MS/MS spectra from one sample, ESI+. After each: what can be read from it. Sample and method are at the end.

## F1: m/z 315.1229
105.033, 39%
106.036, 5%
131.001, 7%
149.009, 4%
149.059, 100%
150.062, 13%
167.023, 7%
Diethylene glycol dibenzoate, O=C(OCCOCCOC(=O)c1ccccc1)c1ccccc1 or a close isomer (C18H18O5, [M+H]+). RT 0.0 min.
Ranked candidates for C18H18O5 [M+H]+: Diethylene glycol dibenzoate, O=C(OCCOCCOC(=O)c1ccccc1)c1ccccc1, p=0.41; something else, p=0.59

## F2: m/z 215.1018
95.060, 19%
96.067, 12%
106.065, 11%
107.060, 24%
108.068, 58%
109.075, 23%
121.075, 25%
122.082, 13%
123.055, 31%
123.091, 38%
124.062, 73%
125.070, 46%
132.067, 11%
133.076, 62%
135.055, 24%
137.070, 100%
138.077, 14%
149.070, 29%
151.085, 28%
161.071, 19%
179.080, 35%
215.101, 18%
Ion C9H15N2O4+, likely [M+H]+ of C9H14N2O4; structure open. Class: Diazines. RT 0.4 min.
Ranked candidates for C9H14N2O4 [M+H]+: 1-(6-methylpyrazin-2-yl)butane-1,2,3,4-tetrol, Cc1cncc(C(O)C(O)C(O)CO)n1, p=0.21; 1-(5-methylpyrazin-2-yl)butane-1,2,3,4-tetrol, Cc1cnc(C(O)C(O)C(O)CO)cn1, p=0.11; something else, p=0.68

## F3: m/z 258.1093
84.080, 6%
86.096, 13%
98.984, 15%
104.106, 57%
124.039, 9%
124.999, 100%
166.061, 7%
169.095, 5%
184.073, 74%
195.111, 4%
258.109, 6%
Tentative: Glycero-3-phosphocholine (C8H20NO6P, [M+H]+), C[N+](C)(C)CCOP(=O)([O-])OCC(O)CO, or a close isomer. Compound class: Lipids and lipid-like molecules > Glycerophospholipids. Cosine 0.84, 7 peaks. RT 0.3 min.

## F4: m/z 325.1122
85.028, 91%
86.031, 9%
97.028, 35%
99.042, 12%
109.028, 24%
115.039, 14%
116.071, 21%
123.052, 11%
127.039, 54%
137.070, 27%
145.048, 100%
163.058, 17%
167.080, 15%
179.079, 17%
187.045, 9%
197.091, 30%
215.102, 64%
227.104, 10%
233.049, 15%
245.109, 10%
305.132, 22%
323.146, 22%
Ion formula C12H21O10+; adduct and structure open. RT 0.3 min.

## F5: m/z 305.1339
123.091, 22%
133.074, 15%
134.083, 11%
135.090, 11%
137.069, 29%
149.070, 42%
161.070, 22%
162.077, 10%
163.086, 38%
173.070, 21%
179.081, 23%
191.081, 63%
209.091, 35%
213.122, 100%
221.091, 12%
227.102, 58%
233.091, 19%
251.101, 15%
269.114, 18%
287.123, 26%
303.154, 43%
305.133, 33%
Ion formula C12H21N2O7+; adduct and structure open. Class: Diazines. RT 0.3 min.

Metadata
Source given for the study: food metagenome
Instrument: maXis
Method: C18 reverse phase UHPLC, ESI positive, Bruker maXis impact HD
Material: beverage
Setting: liquid
Extract: ethanol-water (9:1)
Food category: beverage_alcoholic
Title: GFOP - Food - Beverage - Data set 1
